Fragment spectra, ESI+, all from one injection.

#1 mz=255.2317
79.054 38 C6H7+
81.070 225 C6H9+
83.086 80 C6H11+
85.065 92 C5H9O+
85.101 25 C6H13+
93.070 74 C7H9+
95.085 258 C7H11+
97.101 78 C7H13+
99.080 45 C6H11O+
107.085 79 C8H11+
109.101 183 C8H13+
113.096 49 C7H13O+
121.101 92 C9H13+
123.117 107 C9H15+
135.117 112 C10H15+
137.132 50 C10H17+
149.132 106
163.148 64
177.164 26 C13H21+
219.211 85 C16H27+
237.221 22 C16H29O+
255.232 999 precursor
Assignment: Ion formula C16H31O2+; adduct and structure open. (p = 1.00). RT 638 s.

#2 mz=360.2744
81.070 587 C6H9+
85.065 533 C5H9O+
91.054 454 C7H7+
93.070 369 C7H9+
95.086 948 C7H11+
99.044 320 C5H7O2+
99.080 418 C6H11O+
107.085 373 C8H11+
109.101 765 C8H13+
111.044 418 C6H7O2+
121.101 539 C9H13+
123.116 318 C9H15+
127.112 415 C8H15O+
135.117 342 C10H15+
163.075 506 C10H11O2+
185.154 677 C11H21O2+
251.201 504 C16H27O2+
261.185 520 C17H25O2+
279.195 999 C17H27O3+
297.206 932 C17H29O4+
311.220 293 C18H31O4+
311.249 299
Assignment: Ion formula C19H38NO5+; adduct and structure open. (p = 1.00). RT 638 s.

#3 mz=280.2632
81.070 886 C6H9+
83.086 469 C6H11+
93.070 246 C7H9+
95.086 999 C7H11+
97.101 411 C7H13+
100.076 175 C5H10NO+
105.070 185 C8H9+
107.086 239 C8H11+
109.101 688 C8H13+
119.085 264 C9H11+
121.101 302 C9H13+
123.117 362 C9H15+
133.101 339 C10H13+
135.117 244 C10H15+
147.117 291 C11H15+
149.132 204 C11H17+
161.132 266
163.148 169 C12H19+
175.148 172
245.226 732 C18H29+
263.237 739 C18H31O+
280.263 584 precursor
Assignment: Ion formula C18H34NO+; adduct and structure open. Likely class: Fatty Acyls. (p = 0.99). RT 638 s.

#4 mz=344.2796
81.070 53 C6H9+
85.101 44 C6H13+
93.070 35
95.085 46 C7H11+
109.101 53 C8H13+
113.096 52 C7H13O+
133.101 31
165.127 93 C11H17O+
267.231 36
277.216 401 C18H29O2+
295.226 999 C18H31O3+
309.242 145 C19H33O3+
Assignment: Ion formula C19H38NO4+; adduct and structure open. Likely class: Fatty Acyls. (p = 1.00). RT 638 s.

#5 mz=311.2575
81.070 148 C6H9+
83.086 70 C6H11+
85.065 75
93.070 77 C7H9+
95.086 209 C7H11+
97.101 64 C7H13+
107.085 88 C8H11+
109.101 146 C8H13+
121.101 110 C9H13+
123.117 99 C9H15+
133.101 56 C10H13+
135.117 103 C10H15+
137.132 60 C10H17+
149.133 89 C11H17+
163.148 63 C12H19+
175.148 55
203.179 58
247.242 125 C18H31+
257.226 77 C19H29+
275.237 127 C19H31O+
293.247 999 C19H33O2+
311.257 67 precursor
Assignment: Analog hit: FA 18:2;O | [M+H]+ | delta +14.0157 | +CH2. That gives C19H34O3 ([M+H]+). Most simply one more CH2 (methylated form or homolog), position undetermined. The link is tentative. RT 639 s.

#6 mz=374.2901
81.070 269 C6H9+
83.086 73 C6H11+
95.086 297 C7H11+
109.101 232 C8H13+
121.101 126 C9H13+
123.117 170 C9H15+
133.101 94 C10H13+
135.117 147 C10H15+
137.132 71 C10H17+
147.117 103 C11H15+
149.132 89 C11H17+
151.112 79 C10H15O+
165.127 80 C11H17O+
229.195 230 C17H25+
247.205 267 C17H27O+
249.221 81 C17H29O+
265.216 87 C17H29O2+
275.200 339 C18H27O2+
279.232 999 C18H31O2+
293.211 448 C18H29O3+
325.237 226 C19H33O4+
326.341 73
Assignment: Likely formula C20H36O5 ([M+NH4]+, ion C20H40NO5+). (p = 0.99). RT 639 s.

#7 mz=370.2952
85.101 231 C6H13+
89.060 324
93.070 106 C7H9+
95.049 31
121.065 838 C8H9O+
133.086 205
139.075 88 C8H11O2+
147.080 43 C10H11O+
165.091 613 C10H13O2+
209.117 48
227.128 999 C12H19O4+
Assignment: Likely formula C21H36O4 ([M+NH4]+, ion C21H40NO4+). Likely class: Phenol ethers. (p = 0.99). RT 643 s.
Possible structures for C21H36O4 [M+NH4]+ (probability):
- 0.29 CCCCCCC(C)(C)c1ccc(OCCOCCOCCO)cc1
- 0.71 other

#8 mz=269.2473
81.070 419 C6H9+
83.086 223 C6H11+
85.065 238 C5H9O+
93.070 114 C7H9+
95.086 645 C7H11+
97.101 213 C7H13+
99.080 76 C6H11O+
107.086 154 C8H11+
109.101 536 C8H13+
111.117 83 C8H15+
113.096 91 C7H13O+
121.101 147 C9H13+
123.117 335 C9H15+
135.117 192 C10H15+
137.132 151 C10H17+
149.132 176
151.148 145 C11H19+
163.148 141
177.164 120
179.180 124 C13H23+
233.226 271 C17H29+
269.248 999 precursor
Assignment: Likely formula C17H32O2 ([M+H]+, ion C17H33O2+). (p = 0.82). RT 646 s.

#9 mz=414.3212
81.070 377 C6H9+
89.060 490
93.070 238 C7H9+
95.086 485 C7H11+
99.044 223 C5H7O2+
107.085 218 C8H11+
109.101 417 C8H13+
121.065 863 C8H9O+
121.101 242 C9H13+
123.117 234 C9H15+
133.086 206
135.117 221 C10H15+
165.091 433 C10H13O2+
271.154 991 C14H23O5+
319.263 213 C21H35O2+
333.315 280
347.258 999 C22H35O3+
351.326 264
361.310 269
365.269 673 C22H37O4+
369.125 393
379.322 214
Assignment: Likely formula C23H40O5 ([M+NH4]+, ion C23H44NO5+). (p = 0.92). RT 646 s.

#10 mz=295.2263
79.054 286 C6H7+
81.070 723 C6H9+
83.086 462 C6H11+
91.054 239 C7H7+
93.070 687 C7H9+
95.086 724 C7H11+
97.101 348 C7H13+
105.070 238 C8H9+
107.086 491 C8H11+
109.101 577 C8H13+
119.086 284 C9H11+
121.101 999 C9H13+
123.117 293 C9H15+
133.101 412 C10H13+
135.117 570 C10H15+
147.117 320 C11H15+
149.133 303 C11H17+
161.132 240 C12H17+
175.148 226 C13H19+
263.142 256
277.216 632 C18H29O2+
295.229 436 precursor
Assignment: Ion formula C18H31O3+; adduct and structure open. (p = 1.00). RT 652 s.

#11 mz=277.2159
79.054 139 C6H7+
81.070 251 C6H9+
91.054 137 C7H7+
93.070 320 C7H9+
95.085 328 C7H11+
105.070 160 C8H9+
107.085 199 C8H11+
109.101 199 C8H13+
119.086 183 C9H11+
121.101 310 C9H13+
123.117 130 C9H15+
133.101 228 C10H13+
135.117 249 C10H15+
137.096 116 C9H13O+
147.117 151 C11H15+
149.132 165 C11H17+
161.132 148 C12H17+
231.210 208 C17H27+
241.196 152 C18H25+
249.222 115 C17H29O+
259.205 207 C18H27O+
277.216 999 precursor
Assignment: Ion formula C18H29O2+; adduct and structure open. (p = 1.00) May be an in-source fragment of scan 10. RT 652 s.

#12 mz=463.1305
91.057 132 C4H11S+
149.045 73
167.055 162
223.064 534
225.043 571
227.022 117
268.978 31
281.051 92
283.030 108 C15H9NO3S+•
285.009 142
297.082 55 C20H10FN2+
299.061 999 C16H13NO3S+•
355.070 174
359.029 46 C17H9F2N2O3S+
Assignment: Ion formula C23H22F3N2O3S+; adduct and structure open. (p = 0.92). RT 654 s.

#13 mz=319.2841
85.101 181 C6H13+
89.060 999
107.070 42 C4H11O3+
133.086 185
151.097 262 C6H15O4+
Assignment: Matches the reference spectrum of Triethylene Glycol Monododecyl Ether. Formula C18H38O4, ion [M+H]+, structure CCCCCCCCCCCCOCCOCCOCCO. The spectrum does not place double bonds or branches. RT 655 s.

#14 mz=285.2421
81.070 709 C6H9+
83.086 493 C6H11+
85.101 458 C6H13+
93.070 229 C7H9+
95.086 966 C7H11+
97.101 601 C7H13+
107.085 222 C8H11+
109.101 965 C8H13+
111.117 323 C8H15+
113.096 554 C7H13O+
119.085 257 C9H11+
121.101 286 C9H13+
123.117 405 C9H15+
127.112 871 C8H15O+
133.101 367 C10H13+
135.117 305 C10H15+
147.117 275 C11H15+
207.211 252 C15H27+
217.195 698 C16H25+
235.206 376 C16H27O+
253.216 269 C16H29O2+
271.226 999 C16H31O3+
Assignment: Likely formula C17H32O3 ([M+H]+, ion C17H33O3+). (p = 0.88). RT 656 s.
Possible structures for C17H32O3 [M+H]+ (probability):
- 0.10 methyl 12-oxohexadecanoate, CCCCC(=O)CCCCCCCCCCC(=O)OC
- 0.03 methyl 11-oxohexadecanoate, CCCCCC(=O)CCCCCCCCCC(=O)OC
- 0.87 other

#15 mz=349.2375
81.070 343 C6H9+
83.086 206 C6H11+
85.065 197 C5H9O+
93.070 178 C7H9+
95.086 540 C7H11+
97.101 141 C7H13+
105.070 124 C8H9+
107.086 211 C8H11+
109.101 346 C8H13+
119.085 154 C9H11+
121.101 152 C9H13+
123.117 190 C9H15+
127.075 108 C7H11O2+
135.080 124 C9H11O+
135.117 137 C10H15+
137.096 126 C9H13O+
177.091 113 C11H13O2+
193.122 322 C12H17O2+
233.154 852 C15H21O2+
261.185 111 C17H25O2+
317.212 270 C20H29O3+
349.237 999 precursor
Assignment: Ion formula C21H33O4+; adduct and structure open. (p = 1.00). RT 658 s.

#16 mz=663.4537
327.078 271
383.141 413 C22H24O4P+
439.203 569 C26H32O4P+
495.266 999 C30H40O4P+
551.328 519 C34H48O4P+
607.391 295 C38H56O4P+
663.453 52 precursor
Assignment: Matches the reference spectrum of Tris(2,4-di-tert-butylphenyl)phosphate. Formula C42H63O4P, ion [M+H]+, structure CC(C)(C)c1ccc(OP(=O)(Oc2ccc(C(C)(C)C)cc2C(C)(C)C)Oc2ccc(C(C)(C)C)cc2C(C)(C)C)c(C(C)(C)C)c1. Belongs to Organic acids and derivatives > Organic phosphoric acids and derivatives. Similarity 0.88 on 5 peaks. RT 664 s.

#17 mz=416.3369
81.070 944 C6H9+
83.086 321 C6H11+
95.086 999 C7H11+
97.101 306 C7H13+
109.101 756 C8H13+
111.044 202 C6H7O2+
115.075 199 C6H11O2+
121.101 372 C9H13+
123.117 470 C9H15+
135.117 346 C10H15+
137.132 253 C10H17+
175.148 289 C13H19+
189.164 204 C14H21+
193.159 198 C13H21O+
225.185 211 C14H25O2+
271.242 243 C20H31+
289.252 711 C20H33O+
291.268 201 C20H35O+
317.247 470 C21H33O2+
321.279 764 C21H37O2+
335.258 224 C21H35O3+
349.310 472
Assignment: Likely formula C23H42O5 ([M+NH4]+, ion C23H46NO5+). (p = 0.97). RT 666 s.

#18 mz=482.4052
81.070 87 C6H9+
84.045 102
85.102 199 C6H13+
89.060 999
95.086 75 C7H11+
97.101 33
107.086 47 C8H11+
109.101 48 C8H13+
121.101 39
133.086 547
135.117 32
149.024 180
177.113 155
271.263 48
283.176 196 C12H27O7+
324.253 32
415.316 30
465.376 171
Assignment: Likely formula C25H52O7 ([M+NH4]+, ion C25H56NO7+). Likely class: Organooxygen compounds. (p = 0.94). RT 667 s.
Possible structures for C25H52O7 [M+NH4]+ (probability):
- 0.30 CCCCCCCCCCCCCOCCOCCOCCOCCOCCOCCO
- 0.09 CC(C)CCCCCCCCCCOCCOCCOCCOCCOCCOCCO
- 0.61 other

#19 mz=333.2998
81.070 39
83.086 61 C6H11+
85.101 512 C6H13+
89.060 999
93.070 34
95.085 51 C7H11+
97.101 43 C7H13+
99.117 34
107.070 61 C4H11O3+
109.101 38
111.117 32
117.091 82 C6H13O2+
121.101 32
133.086 204
149.096 41
151.097 353 C6H15O4+
Assignment: Ion formula C19H41O4+; adduct and structure open. Likely class: Organooxygen compounds. (p = 1.00). RT 668 s.

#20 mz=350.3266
85.101 178 C6H13+
89.060 999
107.070 50 C4H11O3+
133.086 264
151.097 777 C6H15O4+
261.186 50
262.188 231
318.213 84
333.300 190 C19H41O4+
Assignment: Likely formula C19H40O4 ([M+NH4]+, ion C19H44NO4+). Likely class: Organooxygen compounds. (p = 0.99). RT 669 s.
Possible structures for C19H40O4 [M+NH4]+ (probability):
- 0.43 2-[2-(2-tridecoxyethoxy)ethoxy]ethanol, CCCCCCCCCCCCCOCCOCCOCCO
- 0.03 2-[2-[2-(11-methyldodecoxy)ethoxy]ethoxy]ethanol, CC(C)CCCCCCCCCCOCCOCCOCCO
- 0.54 other

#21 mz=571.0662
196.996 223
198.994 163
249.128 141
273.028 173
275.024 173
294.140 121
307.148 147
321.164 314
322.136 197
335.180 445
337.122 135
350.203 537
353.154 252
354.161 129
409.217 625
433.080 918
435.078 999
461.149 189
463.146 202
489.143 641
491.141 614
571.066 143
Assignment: No confident match or formula. RT 672 s.

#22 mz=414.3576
81.070 149 C6H9+
83.086 102 C6H11+
85.065 64 C5H9O+
93.070 81 C7H9+
95.085 219 C7H11+
97.101 102 C7H13+
107.086 93 C8H11+
109.101 154 C8H13+
121.101 112 C9H13+
123.117 100 C9H15+
135.117 108 C10H15+
149.132 90 C11H17+
163.148 65 C12H19+
305.282 68
319.299 75 C22H39O+
329.283 66 C23H37O+
333.278 428 C22H37O2+
337.310 166 C22H41O2+
347.295 790 C23H39O2+
365.305 999 C23H41O3+
379.321 94 C24H43O3+
383.316 72 C23H43O4+
Assignment: Ion formula C24H48NO4+; adduct and structure open. (p = 1.00). RT 678 s.

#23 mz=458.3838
81.070 563 C6H9+
83.086 318 C6H11+
93.070 199 C7H9+
95.086 771 C7H11+
97.101 324 C7H13+
107.085 195 C8H11+
109.101 612 C8H13+
111.117 171 C8H15+
121.101 318 C9H13+
123.117 384 C9H15+
133.101 182 C10H13+
135.117 265 C10H15+
137.133 244 C10H17+
147.117 225 C11H15+
149.133 220 C11H17+
163.148 193 C12H19+
359.295 617 C24H39O2+
363.327 439
373.310 626 C25H41O2+
377.305 375 C24H41O3+
391.320 999 C25H43O3+
409.330 396 C25H45O4+
Assignment: Likely formula C26H48O5 ([M+NH4]+, ion C26H52NO5+). (p = 0.98). RT 682 s.

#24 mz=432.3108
81.070 165 C6H9+
93.070 93 C7H9+
95.049 100 C6H7O+
95.086 199 C7H11+
107.086 133 C8H11+
109.101 261 C8H13+
111.044 86 C6H7O2+
119.085 89 C9H11+
121.101 183 C9H13+
133.101 103 C10H13+
135.117 116 C10H15+
147.080 90 C10H11O+
149.133 209 C11H17+
151.112 91 C10H15O+
291.232 101 C19H31O2+
333.270 156
350.278 86
351.280 358
369.291 380
396.290 272 C26H38NO2+
414.300 999 C26H40NO3+
432.310 483 precursor
Assignment: Ion formula C26H42NO4+; adduct and structure open. (p = 1.00). RT 686 s.
Possible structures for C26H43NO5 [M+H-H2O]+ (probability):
- 0.12 glycodeoxycholic acid, CC(CCC(=O)NCC(=O)O)C1CCC2C3CCC4CC(O)CCC4(C)C3CC(O)C12C
- 0.88 other

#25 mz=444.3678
81.070 82 C6H9+
93.070 30
95.086 105 C7H11+
97.065 38
97.101 37
109.101 67 C8H13+
113.060 34
121.101 58 C9H13+
123.117 34
125.060 50 C7H9O2+
135.117 43 C10H15+
293.283 43 C20H37O+
317.284 44 C22H37O+
327.268 44 C23H35O+
335.294 85 C22H39O2+
345.279 241 C23H37O2+
363.289 999 C23H39O3+
381.300 401 C23H41O4+
395.315 70 C24H43O4+
Assignment: Likely formula C25H46O5 ([M+NH4]+, ion C25H50NO5+). (p = 0.98). RT 692 s.

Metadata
Source given for the study: environmental samples
MS platform: Q Exactive
Method: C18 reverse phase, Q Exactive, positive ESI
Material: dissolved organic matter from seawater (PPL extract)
Extract: solid phase extraction (PPL), methanol
Data set: Lab ETNP 2017 and 2018
